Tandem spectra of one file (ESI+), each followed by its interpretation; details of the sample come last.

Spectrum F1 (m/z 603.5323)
55.054: 44 [C4H7+]
57.069: 47 [C4H9+]
67.054: 73 [C5H7+]
69.069: 67 [C5H9+]
71.085: 32 [C5H11+]
79.054: 19 [C6H7+]
81.069: 93 [C6H9+]
83.085: 62 [C6H11+]
85.064: 4
85.100: 21 [C6H13+]
91.053: 6 [C7H7+]
93.069: 25 [C7H9+]
95.085: 100 [C7H11+]
97.064: 5 [C6H9O+]
97.100: 44 [C7H13+]
99.080: 4
105.069: 4
107.085: 17 [C8H11+]
109.100: 52 [C8H13+]
111.080: 4 [C7H11O+]
111.116: 16 [C8H15+]
121.100: 35 [C9H13+]
123.116: 24 [C9H15+]
125.131: 4 [C9H17+]
133.100: 4
135.116: 30 [C10H15+]
137.132: 11 [C10H17+]
147.116: 4
149.132: 15 [C11H17+]
151.147: 7 [C11H19+]
163.147: 7 [C12H19+]
165.163: 5 [C12H21+]
247.241: 9 [C18H31+]
263.236: 6
265.252: 22
603.533: 91 [C39H71O4+ (precursor)]
Interpretation: Likely formula C39H72O5 ([M+H-H2O]+, ion C39H71O4+). Likely class: Glycerolipids. Estimated probability 0.95. RT 911 s.

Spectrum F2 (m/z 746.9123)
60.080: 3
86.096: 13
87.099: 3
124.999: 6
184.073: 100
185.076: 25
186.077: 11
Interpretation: Unassigned. RT 906 s.

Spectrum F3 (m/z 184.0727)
60.080: 20 [C3H10N+ loss of C2H5O4P]
71.072: 13
86.096: 100 [C5H12N+ loss of H3PO4]
98.984: 24 [H4O4P+ loss of C5H11N]
104.106: 5 [C5H14NO+ loss of HPO3]
124.999: 86 [C2H6O4P+ loss of C3H9N]
184.073: 56 [C5H15NO4P+ (precursor)]
Interpretation: Ion formula C5H15NO4P+; adduct and structure open. Possibly formed in the source. Estimated probability 1.00. RT 909 s.

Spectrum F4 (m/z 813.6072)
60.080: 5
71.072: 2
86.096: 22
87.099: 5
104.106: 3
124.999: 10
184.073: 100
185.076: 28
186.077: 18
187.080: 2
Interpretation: Unassigned. RT 905 s.

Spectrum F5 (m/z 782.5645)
57.069: 2
60.080: 3
71.072: 3
86.096: 21 [C5H12N+]
124.999: 8
146.981: 21 [C2H5NaO4P+]
147.984: 2
184.073: 100
185.076: 2
264.268: 5
601.509: 5
Interpretation: Ion formula C42H82NNaO8P+; adduct and structure open. Estimated probability 0.95. RT 912 s.

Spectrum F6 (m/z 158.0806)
55.018: 6 [C3H3O+ loss of C4H9NO2]
55.054: 17 [C4H7+ loss of C3H5NO3]
56.049: 34 [C3H6N+ loss of C4H6O3]
57.033: 4 [C3H5O+ loss of C4H7NO2]
57.070: 7 [C4H9+ loss of C3H3NO3]
58.065: 14 [C3H8N+ loss of C4H4O3]
67.054: 5 [C5H7+ loss of C2H5NO3]
68.049: 18 [C4H6N+ loss of C3H6O3]
69.033: 6 [C4H5O+ loss of C3H7NO2]
69.069: 12 [C5H9+ loss of C2H3NO3]
70.065: 33 [C4H8N+ loss of C3H4O3]
71.049: 15 [C4H7O+ loss of C3H5NO2]
72.080: 4 [C4H10N+ loss of C3H2O3]
74.060: 7 [C3H8NO+ loss of C4H4O2]
81.033: 24 [C5H5O+ loss of C2H7NO2]
82.064: 14 [C5H8N+ loss of C2H4O3]
83.048: 11 [C5H7O+ loss of C2H5NO2]
84.044: 17 [C4H6NO+ loss of C3H6O2]
84.080: 17 [C5H10N+ loss of C2H2O3]
84.959: 7
86.059: 11 [C4H8NO+ loss of C3H4O2]
94.065: 9 [C6H8N+ loss of CH2O2 + H2O]
98.059: 36 [C5H8NO+ loss of C2H4O2]
100.075: 21 [C5H10NO+ loss of C2H2O2]
102.054: 32 [C4H8NO2+ loss of C3H4O]
102.090: 5 [C5H12NO+ loss of C2O2]
110.059: 7 [C6H8NO+ loss of CH4O2]
112.075: 38 [C6H10NO+ loss of CH2O2]
112.112: 10
128.070: 6 [C6H10NO2+ loss of CH2O]
130.064: 11
130.086: 7 [C6H12NO2+ loss of CO]
140.070: 11 [C7H10NO2+ loss of H2O]
143.072: 12
144.011: 18
158.080: 100 [C7H12NO3+ (precursor)]
Interpretation: Likely formula C7H11NO3 ([M+H]+, ion C7H12NO3+). Estimated probability 0.70. RT 907 s.

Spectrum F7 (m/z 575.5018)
55.054: 34 [C4H7+]
57.069: 64 [C4H9+]
67.054: 67 [C5H7+]
69.069: 51 [C5H9+]
71.085: 41 [C5H11+]
79.054: 17 [C6H7+]
81.069: 98 [C6H9+]
83.085: 54 [C6H11+]
85.101: 27 [C6H13+]
91.054: 5 [C7H7+]
93.069: 30 [C7H9+]
95.085: 100 [C7H11+]
97.100: 33 [C7H13+]
99.080: 5 [C6H11O+]
105.069: 7 [C8H9+]
107.085: 16 [C8H11+]
109.101: 50 [C8H13+]
111.116: 10 [C8H15+]
119.085: 6 [C9H11+]
121.100: 27 [C9H13+]
123.116: 25 [C9H15+]
125.096: 5 [C8H13O+]
133.101: 9 [C10H13+]
135.116: 21 [C10H15+]
137.132: 13 [C10H17+]
147.117: 6 [C11H15+]
149.132: 15 [C11H17+]
151.148: 6 [C11H19+]
161.132: 6 [C12H17+]
163.148: 5 [C12H19+]
175.147: 5 [C13H19+]
237.221: 5
239.236: 8
263.237: 13
265.252: 8
575.502: 83 [C37H67O4+ (precursor)]
Interpretation: Likely formula C37H68O5 ([M+H-H2O]+, ion C37H67O4+). Likely class: Glycerolipids. Estimated probability 0.95. RT 913 s.

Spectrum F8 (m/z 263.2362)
55.054: 45 [C4H7+]
57.070: 39 [C4H9+]
67.039: 21
67.054: 100 [C5H7+ loss of C13H24O]
68.058: 18
69.070: 51 [C5H9+ loss of C13H22O]
71.085: 20 [C5H11+ loss of C13H20O]
79.054: 28 [C6H7+ loss of C12H24O]
81.069: 90 [C6H9+ loss of C12H22O]
82.064: 89
82.073: 35
83.085: 28 [C6H11+ loss of C12H20O]
91.054: 25 [C7H7+ loss of C11H24O]
93.069: 35 [C7H9+ loss of C11H22O]
95.085: 69 [C7H11+ loss of C11H20O]
96.088: 29
106.090: 18
107.085: 22 [C8H11+ loss of C10H20O]
108.088: 18
109.100: 45 [C8H13+ loss of C10H18O]
110.104: 30
134.103: 26
148.120: 23
176.151: 20
246.229: 41
Interpretation: Ion formula C18H31O+; adduct and structure open. Estimated probability 1.00. RT 905 s.

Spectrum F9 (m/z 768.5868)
60.080: 3
86.096: 15 [C5H12N+]
87.099: 3
124.999: 7 [C2H6O4P+]
184.073: 100 [C5H15NO4P+]
185.076: 21
186.077: 9
Interpretation: [M+H]+ of PC O-36:4, C44H82NO7P (rule-based lipid annotation). RT 911 s.

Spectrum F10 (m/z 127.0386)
53.038: 33 [C4H5+ loss of C2H2O3]
55.017: 48 [C3H3O+ loss of C3H4O2]
55.054: 5 [C4H7+ loss of C2O3]
57.033: 7 [C3H5O+ loss of C3H2O2]
62.929: 8
63.927: 4
64.935: 3
67.017: 1
67.054: 3
69.033: 3 [C4H5O+ loss of C2H2O2]
71.012: 2
71.049: 14 [C4H7O+ loss of C2O2]
77.038: 2
79.054: 4
81.033: 13 [C5H5O+ loss of CH2O2]
81.044: 2
81.069: 11
82.945: 3
83.060: 4
84.044: 2
85.028: 2 [C4H5O2+ loss of C2H2O]
85.064: 2
95.024: 1
95.048: 3
96.008: 2
99.002: 2
99.043: 7 [C5H7O2+ loss of CO]
105.044: 1
109.028: 7 [C6H5O2+ loss of H2O]
109.064: 2
110.940: 2
112.999: 2
113.019: 3
113.034: 3
116.965: 3
127.038: 100 [C6H7O3+ (precursor)]
Interpretation: Ion formula C6H7O3+; adduct and structure open. Estimated probability 0.99. RT 913 s.

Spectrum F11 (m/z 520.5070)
55.054: 15 [C4H7+]
57.069: 22 [C4H9+]
67.054: 18 [C5H7+]
69.069: 19 [C5H9+]
71.085: 17 [C5H11+]
73.046: 19
79.054: 12 [C6H7+]
81.069: 14 [C6H9+]
83.085: 17 [C6H11+]
86.096: 13
89.059: 10
91.057: 16
93.069: 16 [C7H9+]
95.085: 12 [C7H11+]
97.101: 9 [C7H13+]
104.106: 28
121.100: 15 [C9H13+]
135.116: 11 [C10H15+]
149.044: 15
167.055: 26
184.073: 68
236.010: 12
252.267: 9 [C17H34N+]
254.021: 10
256.263: 10
264.268: 100 [C18H34N+]
280.263: 46
282.279: 14
299.060: 42
300.061: 40
301.059: 14
345.975: 10
346.972: 9
488.296: 9
502.497: 68
520.507: 36 [C34H66NO2+ (precursor)]
Interpretation: Fragments are those of a ceramide. Mass fits Cer 18:1;O2/16:0, C34H67NO3, as [M+H-H2O]+. Double-bond positions are not determined. RT 910 s.

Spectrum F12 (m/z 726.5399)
55.054: 8 [C4H7+]
57.033: 5 [C3H5O+]
57.070: 4 [C4H9+]
67.054: 17 [C5H7+]
69.069: 13 [C5H9+]
71.031: 2
71.085: 5 [C5H11+]
79.054: 4
81.069: 20 [C6H9+]
83.085: 8 [C6H11+]
85.101: 3
93.069: 7 [C7H9+]
95.085: 18 [C7H11+]
97.064: 3
97.100: 5 [C7H13+]
107.085: 6 [C8H11+]
109.100: 10 [C8H13+]
119.085: 4
121.100: 4
123.116: 4 [C9H15+]
133.100: 3
135.116: 4
137.132: 3
146.981: 9
148.985: 3
163.147: 3
292.298: 12 [C20H38N+]
337.272: 100 [C21H37O3+]
390.276: 16 [C27H36NO+]
583.680: 3
Interpretation: Ion formula C41H77NO7P+; adduct and structure open. Estimated probability 1.00. RT 908 s.

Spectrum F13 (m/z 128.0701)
55.041: 2
55.054: 4 [C4H7+ loss of C2H3NO2]
68.049: 3
70.065: 100 [C4H8N+ loss of C2H2O2]
82.064: 10 [C5H8N+ loss of CH2O2]
83.072: 5
100.075: 67 [C5H10NO+ loss of CO]
128.070: 14 [C6H10NO2+ (precursor)]
Interpretation: Ion formula C6H10NO2+; adduct and structure open. Estimated probability 0.99. RT 913 s.
Chance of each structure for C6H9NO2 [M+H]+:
  5,6,7,7a-tetrahydro-3H-pyrrolo[1,2-c][1,3]oxazol-1-one, O=C1OCN2CCCC12, p=21%
  other, p=79%

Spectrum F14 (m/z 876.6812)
60.080: 3
67.054: 2
81.069: 3
86.096: 16 [C5H12N+]
87.099: 3
95.085: 3
124.999: 9 [C2H6O4P+]
184.073: 100 [C5H15NO4P+]
185.076: 21
186.077: 7
Interpretation: [M+H]+ of PC O-44:6, C52H94NO7P (rule-based lipid annotation). RT 913 s.

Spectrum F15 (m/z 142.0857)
53.038: 3
54.034: 3
55.018: 2
55.054: 17 [C4H7+ loss of C3H5NO2]
56.049: 14 [C3H6N+ loss of C4H6O2]
58.065: 5 [C3H8N+ loss of C4H4O2]
63.962: 2
67.054: 3
68.049: 12 [C4H6N+ loss of C3H6O2]
69.033: 2
69.057: 4
69.069: 5 [C5H9+ loss of C2H3NO2]
70.065: 24 [C4H8N+ loss of C3H4O2]
71.049: 4
72.080: 4
80.049: 2
81.056: 3
82.064: 7 [C5H8N+ loss of C2H4O2]
83.072: 2
84.080: 73 [C5H10N+ loss of C2H2O2]
86.059: 7 [C4H8NO+ loss of C3H4O]
94.065: 4 [C6H8N+ loss of CH4O2]
96.044: 5 [C5H6NO+ loss of C2H6O]
96.080: 24 [C6H10N+ loss of CH2O2]
100.075: 4 [C5H10NO+ loss of C2H2O]
112.075: 3
114.054: 3
114.065: 2
114.090: 100 [C6H12NO+ loss of CO]
115.054: 6
116.057: 3
122.964: 2
124.076: 3
130.981: 4
142.086: 39 [C7H12NO2+ (precursor)]
Interpretation: Ion formula C7H12NO2+; adduct and structure open. Estimated probability 1.00. RT 906 s.

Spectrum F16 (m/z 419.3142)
57.069: 57 [C4H9+]
71.085: 100 [C5H11+]
85.100: 49 [C6H13+]
149.022: 93 [C8H5O3+]
163.014: 3
163.038: 4
167.033: 5 [C8H7O4+]
181.049: 3
Interpretation: The ion is best explained as C26H43O4+. RT 909 s.

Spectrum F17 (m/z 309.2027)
55.054: 14 [C4H7+]
57.070: 7 [C4H9+]
67.054: 9 [C5H7+]
69.069: 19 [C5H9+]
71.085: 4 [C5H11+]
74.967: 3
81.069: 15 [C6H9+]
83.048: 5 [C5H7O+]
83.085: 13 [C6H11+]
93.069: 5 [C7H9+]
95.085: 12 [C7H11+]
97.100: 10 [C7H13+]
105.070: 4 [C8H9+]
107.085: 6 [C8H11+]
109.100: 11 [C8H13+]
111.041: 6 [C4H8NaO2+ loss of C12H22O2]
111.079: 4 [C7H11O+ loss of C9H19NaO3]
111.116: 9 [C8H15+ loss of C8H15NaO4]
119.084: 6 [C9H11+ loss of C7H19NaO4]
121.101: 4 [C9H13+ loss of C7H17NaO4]
123.116: 4 [C9H15+ loss of C7H15NaO4]
133.101: 3 [C10H13+ loss of C6H17NaO4]
161.131: 4 [C12H17+ loss of C4H13NaO4]
263.237: 3
277.275: 3
309.202: 100 [C16H30NaO4+ (precursor)]
Interpretation: Likely formula C16H30O4 ([M+Na]+, ion C16H30NaO4+). Estimated probability 0.93. RT 913 s.

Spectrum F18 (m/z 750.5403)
55.017: 8
55.054: 10
57.033: 13
57.070: 9
67.054: 43
69.069: 17
71.085: 7
79.053: 29 [C6H7+]
81.069: 43 [C6H9+]
83.085: 12 [C6H11+]
91.053: 37 [C7H7+]
93.069: 39 [C7H9+]
95.048: 8
95.085: 31 [C7H11+]
97.064: 12 [C6H9O+]
105.069: 26 [C8H9+]
107.085: 16 [C8H11+]
109.101: 17 [C8H13+]
117.069: 11 [C9H9+]
119.085: 37 [C9H11+]
121.100: 23 [C9H13+]
129.054: 16 [C6H9O3+]
131.085: 18 [C10H11+]
133.100: 23 [C10H13+]
135.116: 8 [C10H15+]
145.101: 8 [C11H13+]
147.116: 12 [C11H15+]
157.101: 9
171.116: 11 [C13H15+]
184.072: 23
203.178: 25 [C15H23+]
269.225: 14 [C20H29+]
292.299: 38
361.273: 100
387.286: 8
390.276: 51 [C27H36NO+]
Interpretation: [M+H]+ of C43H76NO7P. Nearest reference: PE O-38:6; the fit is partial. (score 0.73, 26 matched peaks). RT 906 s.

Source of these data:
Sample origin: Homo sapiens
Instrument: Orbitrap Fusion Lumos
Study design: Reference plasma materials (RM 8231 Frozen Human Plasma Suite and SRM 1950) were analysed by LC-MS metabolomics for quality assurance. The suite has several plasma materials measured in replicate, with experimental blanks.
Sample metadata: extract: cold ethanol protein precipitation; group: suite 1 material C; material: plasma (NIST RM 8231 suite); method: C18 HSS T3, positive mode
Project: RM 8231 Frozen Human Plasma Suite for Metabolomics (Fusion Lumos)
